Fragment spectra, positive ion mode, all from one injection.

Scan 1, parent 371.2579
m/z 57.070|7(C4H9+) 67.055|3 69.071|4 71.050|6(C4H7O+) 73.029|3 73.047|7 74.097|39 81.070|3 89.060|3 90.977|5 91.058|11 95.086|5(C7H11+) 119.085|3 123.116|3 133.101|100(C10H13+) 134.104|12 151.112|8(C10H15O+) 153.091|17(C9H13O2+) 173.133|17(C13H17+) 175.112|18(C12H15O+) 175.148|33(C13H19+) 176.151|5 185.132|3 201.127|3 219.130|8 229.122|11 241.159|31(C17H21O+) 242.162|5 283.204|6 283.264|10 285.010|5 311.198|4 315.192|3 329.211|55(C21H29O3+ (C3H6 lost)) 330.214|14 371.258|11(C24H35O3+ precursor).
Annotation: Ion formula C24H35O3+; adduct and structure open. Confidence 0.95. Eluted at 9.8 min.

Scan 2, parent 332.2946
m/z 57.071|33(C4H9+) 57.073|6 58.066|13(C3H8N+) 71.086|12(C5H11+) 74.097|100(C4H12N+) 75.101|7 81.071|10(C6H9+) 83.086|13(C6H11+) 85.102|12(C6H13+) 89.060|13 91.055|41(C7H7+) 93.070|9(C7H9+) 95.086|12(C7H11+) 107.086|18(C8H11+) 109.101|10(C8H13+) 119.086|11(C9H11+) 121.101|13(C9H13+) 133.132|6 145.101|12(C11H13+) 147.117|8(C11H15+) 149.059|6 161.132|6(C12H17+) 162.096|6 240.269|11(C16H34N+ (C6H4O lost)) 269.192|6 271.205|13 287.200|9 315.196|7.
Annotation: Ion formula C22H38NO+; adduct and structure open. Confidence 0.91. Eluted at 9.8 min.

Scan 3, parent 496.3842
m/z 57.071|16(C4H9+) 59.050|6(C3H7O+) 71.086|4(C5H11+) 73.065|3 74.097|63 75.100|10 83.086|3 85.102|4 87.045|38(C4H7O2+) 89.060|100(C4H9O2+) 90.064|5 90.977|48 103.039|87(C4H7O3+) 103.076|6(C5H11O2+) 104.042|5 131.070|21(C6H11O3+) 133.086|45(C6H13O3+) 147.065|7(C6H11O4+) 158.964|27 163.097|5(C7H15O4+) 165.112|3 175.096|12 177.112|19(C8H17O4+) 191.091|5 226.951|16 251.148|5 269.158|5 283.175|5(C12H27O7+) 297.154|7.
Annotation: Ion formula C25H54NO8+; adduct and structure open. Confidence 0.91. Eluted at 9.8 min.

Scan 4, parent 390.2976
m/z 56.001|3 57.071|14(C4H9+) 69.070|4 71.086|4 74.097|100(C4H12N+) 85.101|3 87.044|3 89.060|11 125.835|3 129.987|4 139.888|3 149.023|8 305.893|3 390.301|15(C22H41NNaO3+ precursor).
Annotation: Ion formula C22H41NNaO3+; adduct and structure open. This ion alone may not settle the call. Confidence 0.91. Eluted at 9.9 min.

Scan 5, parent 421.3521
m/z 57.071|5(C4H9+) 71.086|4 74.097|11 80.948|5 82.946|2 87.044|4(C4H7O2+) 89.060|100 90.063|4 90.977|7 133.086|38 134.089|3 151.096|4 177.112|4 195.123|3 239.149|8(C10H23O6+).
Annotation: Likely formula C23H48O6 ([M+H]+, ion C23H49O6+). Confidence 0.97. Eluted at 9.9 min.
Chance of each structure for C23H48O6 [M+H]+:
2-[2-[2-[2-(2-tridecoxyethoxy)ethoxy]ethoxy]ethoxy]ethanol, CCCCCCCCCCCCCOCCOCCOCCOCCOCCO (48%)
something else (52%)

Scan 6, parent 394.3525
m/z 57.071|4(C4H9+) 71.086|3 89.060|100 90.063|5 107.071|9(C4H11O3+) 133.086|41 134.089|3 151.097|7(C6H15O4+) 177.112|6 195.123|46(C8H19O5+) 196.126|5.
Annotation: Likely formula C21H44O5 ([M+NH4]+, ion C21H48NO5+). Likely class: Organooxygen compounds. Confidence 0.98. Eluted at 9.9 min.
Chance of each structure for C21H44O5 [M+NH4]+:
2-[2-[2-(2-tridecoxyethoxy)ethoxy]ethoxy]ethanol, CCCCCCCCCCCCCOCCOCCOCCOCCO (13%)
2-[2-[2-(2-tridecan-7-yloxyethoxy)ethoxy]ethoxy]ethanol, CCCCCCC(CCCCCC)OCCOCCOCCOCCO (6%)
CCCCCCCCCCCC(C)OCCOCCOCCOCCO (in silico) (4%)
something else (77%)

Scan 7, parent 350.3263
m/z 57.070|5(C4H9+) 71.086|5(C5H11+) 74.097|5 80.948|11 81.070|4(C6H9+) 85.102|3 89.060|100 90.063|5 90.977|12 95.086|4(C7H11+) 107.070|4 121.101|2 133.086|11 151.096|59(C6H15O4+) 152.100|5 158.964|4 219.121|4.
Annotation: Likely formula C19H40O4 ([M+NH4]+, ion C19H44NO4+). Confidence 0.93. Eluted at 9.9 min.
Chance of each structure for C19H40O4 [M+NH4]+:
2-[2-(2-tridecoxyethoxy)ethoxy]ethanol, CCCCCCCCCCCCCOCCOCCOCCO (50%)
2-[2-(2-tridecan-2-yloxyethoxy)ethoxy]ethanol, CCCCCCCCCCCC(C)OCCOCCOCCO (9%)
something else (41%)

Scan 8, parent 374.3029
m/z 53.007|1 57.071|4(C4H9+) 71.086|3(C5H11+) 71.970|1 74.097|5(C4H12N+) 81.070|1(C6H9+) 85.102|2(C6H13+) 89.060|23 90.977|3 107.071|1 133.086|6 151.097|1 162.814|1 177.112|1 195.123|4 345.359|1 374.303|100(C22H41NNaO2+ precursor).
Annotation: Ion formula C22H41NNaO2+; adduct and structure open. This ion alone may not settle the call. Confidence 0.98. Eluted at 10.0 min.

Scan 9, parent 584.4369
m/z 57.071|37(C4H9+) 69.071|6(C5H9+) 71.086|29(C5H11+) 73.029|100(C3H5O2+) 73.065|6(C4H9O+) 74.097|34 85.102|14(C6H13+) 87.045|6(C4H7O2+) 89.060|86(C4H9O2+) 90.063|4 97.101|4(C7H13+) 109.093|3 117.092|4(C6H13O2+) 133.086|36(C6H13O3+) 155.086|6(C12H11+) 177.112|10(C8H17O4+) 197.133|3 211.149|6(C16H19+) 253.196|18(C19H25+) 290.841|4 303.337|4 305.152|3.
Annotation: Ion formula C29H62NO10+; adduct and structure open. Likely class: Carboxylic acids and derivatives. Confidence 0.99. Eluted at 10.0 min.

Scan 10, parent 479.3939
m/z 57.071|8(C4H9+) 71.086|2 74.097|51 75.100|3 80.948|3 87.044|5(C4H7O2+) 89.060|100 90.064|3 90.977|5 130.086|3 133.086|40 177.112|9 195.123|3 239.148|2 283.176|8(C12H27O7+).
Annotation: Likely formula C26H54O7 ([M+H]+, ion C26H55O7+). Likely class: Organooxygen compounds. Confidence 0.96. Eluted at 10.1 min.
Chance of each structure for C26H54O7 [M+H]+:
3,6,9,12,15,18-Hexaoxadotriacontan-1-ol, CCCCCCCCCCCCCCOCCOCCOCCOCCOCCOCCO (40%)
something else (60%)

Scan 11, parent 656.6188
m/z 56.050|7(C3H6N+) 57.071|12(C4H9+) 60.045|100(C2H6NO+) 67.055|8(C5H7+) 69.071|10(C5H9+) 71.086|7(C5H11+) 74.097|34(C4H12N+) 81.071|9(C6H9+) 83.086|10(C6H11+) 85.102|5(C6H13+) 86.061|11(C4H8NO+) 87.045|5(C4H7O2+) 89.060|36 90.055|5(C3H8NO2+) 93.070|5(C7H9+) 95.086|7(C7H11+) 97.101|6(C7H13+) 121.101|5(C9H13+) 133.086|15 177.112|4 236.237|5(C16H30N+) 250.253|10(C17H32N+) 252.268|5 254.248|11(C16H32NO+) 264.269|23(C18H34N+) 265.251|5 268.263|17(C17H34NO+) 270.278|4 282.279|39(C18H36NO+) 283.283|8 286.275|4(C17H36NO2+) 300.289|12 620.595|7 621.600|5 638.606|18 639.612|10.
Annotation: Lipid Cer 40:0;O4 (C40H81NO5, [M+H]+); chains and positions are not fixed. Confidence 0.93. Eluted at 10.2 min.

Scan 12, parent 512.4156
m/z 57.071|11(C4H9+) 64.978|2 69.070|5(C5H9+) 71.086|7(C5H11+) 73.065|2 74.097|40 75.100|2 83.086|3 85.102|3 87.044|2 89.060|100(C4H9O2+) 90.063|3 90.977|6 95.086|2 106.951|3 130.087|2 133.086|45(C6H13O3+) 134.089|2 177.112|12(C8H17O4+) 184.888|3 256.262|3 283.264|3 327.202|5(C14H31O8+) 439.395|3 441.408|5.
Annotation: Ion formula C26H58NO8+; adduct and structure open. Likely class: Organooxygen compounds. Confidence 0.95. Eluted at 10.3 min.

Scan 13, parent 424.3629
m/z 55.055|6(C4H7+) 57.070|25(C4H9+) 67.055|5(C5H7+) 69.070|14(C5H9+) 69.985|4 71.086|11(C5H11+) 74.097|100 75.100|4 77.006|4 81.070|6(C6H9+) 83.086|15(C6H11+) 85.102|8(C6H13+) 87.026|5 89.060|88 95.086|11(C7H11+) 96.922|4 97.101|7(C7H13+) 101.042|4 101.059|6(C5H9O2+) 101.918|4 109.102|4(C8H13+) 133.086|43 177.113|7 195.124|4(C8H19O5+) 239.149|19(C10H23O6+).
Annotation: Ion formula C22H50NO6+; adduct and structure open. Likely class: Organooxygen compounds. Confidence 0.98. Eluted at 10.4 min.

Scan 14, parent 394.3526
m/z 57.070|22(C4H9+) 69.070|9(C5H9+) 71.086|8(C5H11+) 74.097|71 81.070|7(C6H9+) 83.086|7(C6H11+) 85.101|6(C6H13+) 89.060|100 107.070|7(C4H11O3+) 109.101|5(C8H13+) 129.987|6 133.086|31 151.096|6(C6H15O4+) 159.117|6(C12H15+) 195.123|37(C8H19O5+) 196.127|6.
Annotation: Ion formula C21H48NO5+; adduct and structure open. Confidence 1.00. Eluted at 10.4 min.

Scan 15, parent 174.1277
m/z 56.050|2(C3H6N+) 57.034|5 57.071|1(C4H9+) 67.081|1 72.045|1 73.029|3 86.060|2 92.901|1 102.091|1 104.071|5 105.070|1(C8H9+ (C4H7N lost)) 106.066|1(C7H8N+ (C5H8 lost)) 110.061|1 118.065|7(C8H8N+ (C4H8 lost)) 120.081|2(C8H10N+ (C4H6 lost)) 128.071|4 132.081|25(C9H10N+ (C3H6 lost)) 133.084|3 133.928|1 135.927|2 144.081|3(C10H10N+ (C2H6 lost)) 145.089|5(C10H11N+•) 146.081|3 146.095|2 148.097|9 151.938|4 158.081|3 158.097|3(C11H12N+ (CH4 lost)) 159.104|6(C11H13N+•) 174.128|100(C12H16N+ precursor).
Annotation: Likely formula C12H15N ([M+H]+, ion C12H16N+). Confidence 0.98. Eluted at 10.4 min.
Chance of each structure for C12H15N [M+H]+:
2,2,4-Trimethyl-1,2-dihydroquinoline, CC1=CC(C)(C)Nc2ccccc21 (32%)
2,3,3a,4,5,6-hexahydro-1H-benzo[de]quinoline, c1cc2c3c(c1)NCCC3CCC2 (3%)
something else (65%)

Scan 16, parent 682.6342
m/z 55.055|6(C4H7+) 56.050|6(C3H6N+) 57.071|12(C4H9+) 60.045|100(C2H6NO+) 67.055|11(C5H7+) 69.070|12(C5H9+) 71.086|7(C5H11+) 72.045|5(C3H6NO+) 74.097|15(C4H12N+) 79.055|7(C6H7+) 81.070|16(C6H9+) 83.086|10(C6H11+) 85.102|4 86.061|4 90.055|6(C3H8NO2+) 91.054|5(C7H7+) 93.070|7(C7H9+) 95.086|15(C7H11+) 97.102|8(C7H13+) 107.086|5(C8H11+) 109.101|7(C8H13+) 119.086|6(C9H11+) 121.101|6(C9H13+) 133.101|6(C10H13+) 135.117|4(C10H15+) 245.226|5(C18H29+) 250.252|4 262.253|38(C18H32N+) 263.262|7 280.263|29(C18H34NO+) 281.267|6 282.279|7 298.274|13 646.613|6(C42H80NO3+ (2 H2O lost)) 664.624|15(C42H82NO4+ (H2O lost)) 665.626|9.
Annotation: Likely formula C42H83NO5 ([M+H]+, ion C42H84NO5+). Confidence 0.99. Eluted at 10.4 min.

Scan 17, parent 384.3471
m/z 55.055|8(C4H7+) 57.070|27(C4H9+) 69.070|11(C5H9+) 71.086|8(C5H11+) 73.029|6(C3H5O2+) 74.097|100(C4H12N+) 75.100|7 77.920|6 81.070|8(C6H9+) 82.004|6 83.086|19(C6H11+) 89.060|8 95.087|7(C7H11+) 97.102|15(C7H13+) 109.101|9(C8H13+) 121.101|9(C9H13+) 321.314|9 338.342|13(C22H44NO+ (CH2O2 lost)).
Annotation: Ion formula C23H46NO3+; adduct and structure open. Confidence 0.99. Eluted at 10.5 min.

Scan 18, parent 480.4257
m/z 57.071|20(C4H9+) 69.071|4 71.086|15(C5H11+) 73.065|2 74.097|34 83.086|3 85.102|10(C6H13+) 87.044|3 89.060|100 90.064|5 97.102|4(C7H13+) 130.087|3 133.086|41 177.112|9 195.123|2 217.182|6 239.150|4(C10H23O6+) 283.175|7.
Annotation: Ion formula C26H58NO6+; adduct and structure open. Confidence 0.98. Eluted at 10.6 min.

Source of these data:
Mass spectrometer: Q Exactive HF
Run details: run type: blank
Study: Tuebingen Forest Soil Meta-Metabolome
